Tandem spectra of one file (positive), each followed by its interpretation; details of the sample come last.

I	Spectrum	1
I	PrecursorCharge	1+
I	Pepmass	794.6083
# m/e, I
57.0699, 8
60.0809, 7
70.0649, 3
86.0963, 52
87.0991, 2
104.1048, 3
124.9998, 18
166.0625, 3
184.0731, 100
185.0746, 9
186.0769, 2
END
Level 3: PC O-38:5 | C46H84NO7P | [M+H]+. Retention time: 4.0 min.
Peak formulas, by exact mass: 184.0731: C5H15NO4P+; 124.9998: C2H6O4P+; 86.0963: C5H12N+; 60.0809: C3H10N+; 57.0699: C4H9+

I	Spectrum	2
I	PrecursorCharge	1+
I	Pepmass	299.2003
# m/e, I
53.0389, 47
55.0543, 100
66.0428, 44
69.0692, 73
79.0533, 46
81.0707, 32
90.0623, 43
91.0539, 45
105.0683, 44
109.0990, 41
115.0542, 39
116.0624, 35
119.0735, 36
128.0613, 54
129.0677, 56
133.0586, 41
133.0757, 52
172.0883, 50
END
Composition C20H27O2+; not identified further. Retention time: 4.1 min.
Peak formulas, by exact mass: 172.0883: C12H12O+•; 128.0613: C10H8+•; 116.0624: C9H8+•; 115.0542: C9H7+; 91.0539: C7H7+; 81.0707: C6H9+; 79.0533: C6H7+; 69.0692: C5H9+; 55.0543: C4H7+; 53.0389: C4H5+

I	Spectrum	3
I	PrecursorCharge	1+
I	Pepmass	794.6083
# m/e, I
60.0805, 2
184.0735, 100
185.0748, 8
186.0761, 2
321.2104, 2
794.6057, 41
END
Lipid: PC O-38:5 (C46H84NO7P, [M+H]+). Retention time: 4.1 min.
Peak formulas, by exact mass: 794.6057: C46H85NO7P+ precursor; 184.0735: C5H15NO4P+

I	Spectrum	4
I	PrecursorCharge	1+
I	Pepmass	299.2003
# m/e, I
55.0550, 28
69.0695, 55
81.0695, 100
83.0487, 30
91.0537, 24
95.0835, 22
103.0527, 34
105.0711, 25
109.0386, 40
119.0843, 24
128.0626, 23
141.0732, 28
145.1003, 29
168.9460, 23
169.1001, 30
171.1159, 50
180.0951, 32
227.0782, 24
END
Composition C20H27O2+; not identified further. Retention time: 4.1 min.
Peak formulas, by exact mass: 171.1159: C13H15+; 169.1001: C13H13+; 145.1003: C11H13+; 128.0626: C10H8+•; 91.0537: C7H7+; 83.0487: C5H7O+; 81.0695: C6H9+; 69.0695: C5H9+; 55.0550: C4H7+

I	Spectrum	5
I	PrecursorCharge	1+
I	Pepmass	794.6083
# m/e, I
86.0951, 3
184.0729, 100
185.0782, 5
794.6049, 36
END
[M+H]+ of PC O-38:5, C46H84NO7P (rule-based lipid annotation). Retention time: 4.1 min.
Peak formulas, by exact mass: 794.6049: C46H85NO7P+ precursor; 184.0729: C5H15NO4P+

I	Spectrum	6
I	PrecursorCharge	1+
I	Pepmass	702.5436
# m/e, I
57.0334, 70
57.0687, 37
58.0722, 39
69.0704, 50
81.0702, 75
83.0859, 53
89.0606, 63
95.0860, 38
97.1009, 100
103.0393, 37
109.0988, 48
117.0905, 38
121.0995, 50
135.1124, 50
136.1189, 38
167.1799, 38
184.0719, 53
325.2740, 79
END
Composition C39H77NO7P+; not identified further. Retention time: 4.1 min.
Peak formulas, by exact mass: 325.2740: C20H37O3+; 184.0719: C9H12O4+•; 167.1799: C12H23+; 117.0905: C6H13O2+; 103.0393: C4H7O3+; 97.1009: C7H13+; 95.0860: C7H11+; 83.0859: C6H11+; 81.0702: C6H9+; 69.0704: C5H9+; 57.0334: C3H5O+

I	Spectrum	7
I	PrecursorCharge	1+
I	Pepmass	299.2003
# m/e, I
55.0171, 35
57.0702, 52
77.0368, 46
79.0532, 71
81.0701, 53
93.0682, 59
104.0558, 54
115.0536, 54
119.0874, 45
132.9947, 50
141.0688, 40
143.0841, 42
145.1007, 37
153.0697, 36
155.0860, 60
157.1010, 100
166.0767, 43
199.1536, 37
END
Composition C20H27O2+; not identified further. Retention time: 4.1 min.
Peak formulas, by exact mass: 166.0767: C13H10+•; 157.1010: C12H13+; 155.0860: C12H11+; 153.0697: C12H9+; 145.1007: C11H13+; 115.0536: C9H7+; 81.0701: C6H9+; 79.0532: C6H7+; 57.0702: C4H9+; 55.0171: C3H3O+

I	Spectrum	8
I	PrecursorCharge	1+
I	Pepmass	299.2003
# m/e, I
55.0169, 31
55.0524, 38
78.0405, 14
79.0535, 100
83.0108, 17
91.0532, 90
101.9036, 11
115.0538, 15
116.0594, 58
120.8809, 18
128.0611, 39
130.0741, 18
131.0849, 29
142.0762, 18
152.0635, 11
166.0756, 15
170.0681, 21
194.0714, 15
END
Composition C20H27O2+; not identified further. Retention time: 4.1 min.
Peak formulas, by exact mass: 131.0849: C10H11+; 128.0611: C10H8+•; 115.0538: C9H7+; 91.0532: C7H7+; 79.0535: C6H7+; 55.0169: C3H3O+

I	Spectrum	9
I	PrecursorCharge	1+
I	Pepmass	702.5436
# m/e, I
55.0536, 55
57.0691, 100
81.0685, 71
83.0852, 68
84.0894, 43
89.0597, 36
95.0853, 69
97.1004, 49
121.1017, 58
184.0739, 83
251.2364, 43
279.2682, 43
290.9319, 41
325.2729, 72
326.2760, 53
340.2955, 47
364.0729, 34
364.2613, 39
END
Tentative composition C39H77NO7P+. Retention time: 4.1 min.
Peak formulas, by exact mass: 325.2729: C20H37O3+; 279.2682: C19H35O+; 251.2364: C17H31O+; 184.0739: C5H15NO4P+; 121.1017: C9H13+; 97.1004: C7H13+; 95.0853: C7H11+; 83.0852: C6H11+; 57.0691: C4H9+; 55.0536: C4H7+

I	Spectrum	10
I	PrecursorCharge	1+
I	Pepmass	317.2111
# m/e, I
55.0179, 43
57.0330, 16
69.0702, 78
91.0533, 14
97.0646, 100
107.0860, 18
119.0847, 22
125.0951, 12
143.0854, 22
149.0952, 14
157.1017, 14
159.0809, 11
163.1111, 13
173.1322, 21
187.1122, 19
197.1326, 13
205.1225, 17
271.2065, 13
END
Composition C20H29O3+; not identified further. Retention time: 4.1 min.
Peak formulas, by exact mass: 271.2065: C19H27O+ (CH2O2 lost); 205.1225: C13H17O2+; 197.1326: C15H17+; 187.1122: C13H15O+; 173.1322: C13H17+; 163.1111: C11H15O+; 159.0809: C11H11O+; 157.1017: C12H13+; 149.0952: C10H13O+; 143.0854: C11H11+; 125.0951: C8H13O+; 119.0847: C9H11+; 107.0860: C8H11+; 97.0646: C6H9O+; 91.0533: C7H7+; 69.0702: C5H9+; 57.0330: C3H5O+; 55.0179: C3H3O+

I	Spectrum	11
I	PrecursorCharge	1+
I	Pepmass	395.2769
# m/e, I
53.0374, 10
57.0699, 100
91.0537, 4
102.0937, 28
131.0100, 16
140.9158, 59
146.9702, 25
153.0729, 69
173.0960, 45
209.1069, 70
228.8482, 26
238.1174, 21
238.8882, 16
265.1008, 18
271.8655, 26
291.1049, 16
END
Not annotated. Retention time: 4.2 min.

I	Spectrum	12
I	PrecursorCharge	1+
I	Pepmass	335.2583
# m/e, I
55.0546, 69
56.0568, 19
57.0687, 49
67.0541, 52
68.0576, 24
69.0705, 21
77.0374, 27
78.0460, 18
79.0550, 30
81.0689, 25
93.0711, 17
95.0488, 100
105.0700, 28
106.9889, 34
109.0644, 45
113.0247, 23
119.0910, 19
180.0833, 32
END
Composition C21H35O3+; not identified further. Retention time: 4.2 min.
Peak formulas, by exact mass: 109.0644: C7H9O+; 105.0700: C8H9+; 95.0488: C6H7O+; 81.0689: C6H9+; 79.0550: C6H7+; 78.0460: C6H6+•; 69.0705: C5H9+; 67.0541: C5H7+; 55.0546: C4H7+
Chance of each structure for C21H34O3 [M+H]+: 6% 3-[(Z)-hexadec-7-enyl]-4-methylfuran-2,5-dione, CCCCCCCCC=CCCCCCCC1=C(C)C(=O)OC1=O; 6% CCCCCC(O)C#CCC1CC1CCC=CCCCC(=O)OC; 5% CCCCCCCCC1C=CC(=O)C1=CCCCCCC(=O)OC; 83% other

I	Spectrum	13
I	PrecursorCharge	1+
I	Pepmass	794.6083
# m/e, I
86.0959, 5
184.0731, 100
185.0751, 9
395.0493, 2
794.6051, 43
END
Level 3: PC O-38:5 | C46H84NO7P | [M+H]+. Retention time: 4.2 min.
Peak formulas, by exact mass: 794.6051: C46H85NO7P+ precursor; 184.0731: C5H15NO4P+; 86.0959: C5H12N+

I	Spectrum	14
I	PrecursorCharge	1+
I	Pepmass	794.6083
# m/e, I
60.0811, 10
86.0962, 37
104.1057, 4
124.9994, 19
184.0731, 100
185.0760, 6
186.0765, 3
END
Lipid: PC O-38:5 (C46H84NO7P, [M+H]+). Sum composition; the individual chains are not resolved. Retention time: 4.2 min.
Peak formulas, by exact mass: 184.0731: C5H15NO4P+; 124.9994: C2H6O4P+; 86.0962: C5H12N+; 60.0811: C3H10N+

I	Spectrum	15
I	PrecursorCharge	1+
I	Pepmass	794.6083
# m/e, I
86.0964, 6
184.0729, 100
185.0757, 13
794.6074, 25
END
[M+H]+ of PC O-38:5, C46H84NO7P (rule-based lipid annotation). Sum composition; the individual chains are not resolved. Retention time: 4.2 min.
Peak formulas, by exact mass: 794.6074: C46H85NO7P+ precursor; 184.0729: C5H15NO4P+; 86.0964: C5H12N+

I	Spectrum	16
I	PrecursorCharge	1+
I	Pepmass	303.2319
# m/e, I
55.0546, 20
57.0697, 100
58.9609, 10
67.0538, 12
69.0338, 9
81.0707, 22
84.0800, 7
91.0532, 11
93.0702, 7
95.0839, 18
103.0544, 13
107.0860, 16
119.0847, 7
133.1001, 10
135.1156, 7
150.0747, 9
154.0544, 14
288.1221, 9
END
Composition C20H31O2+; not identified further. Retention time: 4.3 min.
Peak formulas, by exact mass: 133.1001: C10H13+; 119.0847: C9H11+; 107.0860: C8H11+; 103.0544: C8H7+; 93.0702: C7H9+; 91.0532: C7H7+; 81.0707: C6H9+; 69.0338: C4H5O+; 67.0538: C5H7+; 57.0697: C4H9+; 55.0546: C4H7+

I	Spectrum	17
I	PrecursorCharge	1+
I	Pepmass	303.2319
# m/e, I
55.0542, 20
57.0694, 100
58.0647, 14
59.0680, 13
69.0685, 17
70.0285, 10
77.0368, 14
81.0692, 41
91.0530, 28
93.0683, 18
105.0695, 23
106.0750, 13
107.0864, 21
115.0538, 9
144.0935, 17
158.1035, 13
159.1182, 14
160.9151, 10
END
Composition C20H31O2+; not identified further. Retention time: 4.3 min.
Peak formulas, by exact mass: 144.0935: C11H12+•; 115.0538: C9H7+; 107.0864: C8H11+; 105.0695: C8H9+; 81.0692: C6H9+; 57.0694: C4H9+; 55.0542: C4H7+

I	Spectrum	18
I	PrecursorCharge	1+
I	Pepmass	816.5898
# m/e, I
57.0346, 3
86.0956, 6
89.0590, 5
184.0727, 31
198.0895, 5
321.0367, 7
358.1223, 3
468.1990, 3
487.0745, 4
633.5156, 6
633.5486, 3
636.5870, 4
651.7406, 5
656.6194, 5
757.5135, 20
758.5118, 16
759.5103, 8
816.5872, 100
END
Composition C46H84NNaO7P+; not identified further. This ion alone may not settle the call. Retention time: 4.3 min.
Peak formulas, by exact mass: 816.5872: C46H84NNaO7P+ precursor; 758.5118: C42H74NNaO7P+ (C4H10 lost); 757.5135: C43H75NaO7P+ (C3H9N lost); 86.0956: C5H12N+

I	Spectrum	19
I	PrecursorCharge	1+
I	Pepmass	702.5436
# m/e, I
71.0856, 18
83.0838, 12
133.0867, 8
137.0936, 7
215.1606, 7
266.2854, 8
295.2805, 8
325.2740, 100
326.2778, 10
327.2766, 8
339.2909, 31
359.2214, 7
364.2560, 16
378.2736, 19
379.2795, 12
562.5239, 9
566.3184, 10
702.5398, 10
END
Composition C39H77NO7P+; not identified further. Likely class: Glycerophospholipids. Retention time: 4.3 min.
Peak formulas, by exact mass: 702.5398: C39H77NO7P+ precursor; 359.2214: C22H31O4+; 339.2909: C21H39O3+; 325.2740: C20H37O3+; 266.2854: C18H36N+; 71.0856: C5H11+

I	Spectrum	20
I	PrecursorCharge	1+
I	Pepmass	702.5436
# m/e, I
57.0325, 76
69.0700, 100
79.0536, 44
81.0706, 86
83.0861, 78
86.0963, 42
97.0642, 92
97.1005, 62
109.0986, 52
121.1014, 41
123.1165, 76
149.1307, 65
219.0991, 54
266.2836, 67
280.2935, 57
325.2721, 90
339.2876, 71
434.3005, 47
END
Composition C39H77NO7P+; not identified further. Retention time: 4.3 min.
Peak formulas, by exact mass: 434.3005: C22H45NO5P+; 339.2876: C21H39O3+; 325.2721: C20H37O3+; 266.2836: C18H36N+; 123.1165: C9H15+; 121.1014: C9H13+; 97.1005: C7H13+; 97.0642: C6H9O+; 86.0963: C5H12N+; 83.0861: C6H11+; 81.0706: C6H9+; 79.0536: C6H7+; 69.0700: C5H9+; 57.0325: C3H5O+

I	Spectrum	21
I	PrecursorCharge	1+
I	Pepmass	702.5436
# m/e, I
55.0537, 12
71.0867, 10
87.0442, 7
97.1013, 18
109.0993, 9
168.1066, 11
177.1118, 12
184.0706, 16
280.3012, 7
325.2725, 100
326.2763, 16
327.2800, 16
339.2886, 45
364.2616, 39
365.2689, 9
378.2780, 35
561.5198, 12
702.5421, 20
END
Composition C39H77NO7P+; not identified further. Retention time: 4.3 min.
Peak formulas, by exact mass: 702.5421: C39H77NO7P+ precursor; 365.2689: C22H37O4+; 339.2886: C21H39O3+; 325.2725: C20H37O3+; 280.3012: C19H38N+; 97.1013: C7H13+; 87.0442: C4H7O2+; 55.0537: C4H7+

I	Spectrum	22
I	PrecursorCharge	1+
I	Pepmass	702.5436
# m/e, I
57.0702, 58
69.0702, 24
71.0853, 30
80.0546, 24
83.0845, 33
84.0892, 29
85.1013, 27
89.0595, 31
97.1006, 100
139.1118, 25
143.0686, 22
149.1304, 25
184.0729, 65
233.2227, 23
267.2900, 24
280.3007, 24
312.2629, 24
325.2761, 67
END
Tentative composition C39H77NO7P+. Retention time: 4.3 min.
Peak formulas, by exact mass: 325.2761: C23H35N+•; 280.3007: C19H38N+; 184.0729: C5H15NO4P+; 139.1118: C9H15O+; 97.1006: C7H13+; 85.1013: C6H13+; 83.0845: C6H11+; 71.0853: C5H11+; 69.0702: C5H9+; 57.0702: C4H9+

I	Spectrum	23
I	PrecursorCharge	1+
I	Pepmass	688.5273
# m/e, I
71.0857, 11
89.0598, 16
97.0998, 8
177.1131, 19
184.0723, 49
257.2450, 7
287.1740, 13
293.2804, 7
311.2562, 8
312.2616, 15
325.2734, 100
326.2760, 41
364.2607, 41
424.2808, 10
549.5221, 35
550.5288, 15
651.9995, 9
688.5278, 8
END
Composition C38H75NO7P+; not identified further. Retention time: 4.3 min.
Peak formulas, by exact mass: 688.5278: C38H75NO7P+ precursor; 549.5221: C36H69O3+; 424.2808: C20H43NO6P+; 364.2607: C18H39NO4P+; 325.2734: C20H37O3+; 311.2562: C19H35O3+; 184.0723: C5H15NO4P+; 71.0857: C5H11+

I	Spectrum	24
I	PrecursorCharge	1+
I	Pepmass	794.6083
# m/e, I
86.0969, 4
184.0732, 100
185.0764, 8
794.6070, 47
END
Level 3: PC O-38:5 | C46H84NO7P | [M+H]+. Retention time: 4.3 min.
Peak formulas, by exact mass: 794.6070: C46H85NO7P+ precursor; 184.0732: C5H15NO4P+

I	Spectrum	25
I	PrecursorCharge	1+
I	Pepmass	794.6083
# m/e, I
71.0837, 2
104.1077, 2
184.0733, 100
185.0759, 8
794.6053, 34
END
Level 3: PC O-38:5 | C46H84NO7P | [M+H]+. Retention time: 4.3 min.
Peak formulas, by exact mass: 794.6053: C46H85NO7P+ precursor; 184.0733: C5H15NO4P+

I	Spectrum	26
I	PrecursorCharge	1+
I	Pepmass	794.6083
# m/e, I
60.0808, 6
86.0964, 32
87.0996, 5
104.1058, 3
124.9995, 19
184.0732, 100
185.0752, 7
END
Level 3: PC O-38:5 | C46H84NO7P | [M+H]+. Retention time: 4.4 min.
Peak formulas, by exact mass: 184.0732: C5H15NO4P+; 124.9995: C2H6O4P+; 86.0964: C5H12N+; 60.0808: C3H10N+

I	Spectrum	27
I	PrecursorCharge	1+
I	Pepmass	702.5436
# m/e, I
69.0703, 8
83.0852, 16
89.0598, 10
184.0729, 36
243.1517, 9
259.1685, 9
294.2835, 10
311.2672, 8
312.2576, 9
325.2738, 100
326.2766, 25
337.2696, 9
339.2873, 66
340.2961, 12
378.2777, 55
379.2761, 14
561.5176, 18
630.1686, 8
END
Composition C39H77NO7P+; not identified further. Retention time: 4.4 min.
Peak formulas, by exact mass: 339.2873: C21H39O3+; 325.2738: C20H37O3+; 259.1685: C17H23O2+; 184.0729: C5H15NO4P+; 83.0852: C6H11+; 69.0703: C5H9+

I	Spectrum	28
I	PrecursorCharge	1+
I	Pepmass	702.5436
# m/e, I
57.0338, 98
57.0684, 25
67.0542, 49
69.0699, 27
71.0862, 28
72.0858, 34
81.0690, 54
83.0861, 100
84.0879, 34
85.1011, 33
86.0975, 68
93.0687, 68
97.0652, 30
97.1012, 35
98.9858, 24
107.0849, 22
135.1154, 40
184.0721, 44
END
Composition C39H77NO7P+; not identified further. Retention time: 4.4 min.
Peak formulas, by exact mass: 184.0721: C9H12O4+•; 107.0849: C8H11+; 97.1012: C7H13+; 97.0652: C6H9O+; 85.1011: C6H13+; 83.0861: C6H11+; 81.0690: C6H9+; 71.0862: C5H11+; 69.0699: C5H9+; 67.0542: C5H7+; 57.0338: C3H5O+

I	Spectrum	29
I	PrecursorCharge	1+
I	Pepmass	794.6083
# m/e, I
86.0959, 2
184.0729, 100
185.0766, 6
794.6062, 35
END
[M+H]+ of PC O-38:5, C46H84NO7P (rule-based lipid annotation). Retention time: 4.4 min.
Peak formulas, by exact mass: 794.6062: C46H85NO7P+ precursor; 184.0729: C5H15NO4P+

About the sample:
Organism or sample type: Tunicata
Instrument: 6545 Q-TOF LC/MS
Preparation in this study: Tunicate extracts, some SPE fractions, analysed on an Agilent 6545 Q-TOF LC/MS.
Material: tunicate
Method: Agilent 6545 Q-TOF LC/MS
Data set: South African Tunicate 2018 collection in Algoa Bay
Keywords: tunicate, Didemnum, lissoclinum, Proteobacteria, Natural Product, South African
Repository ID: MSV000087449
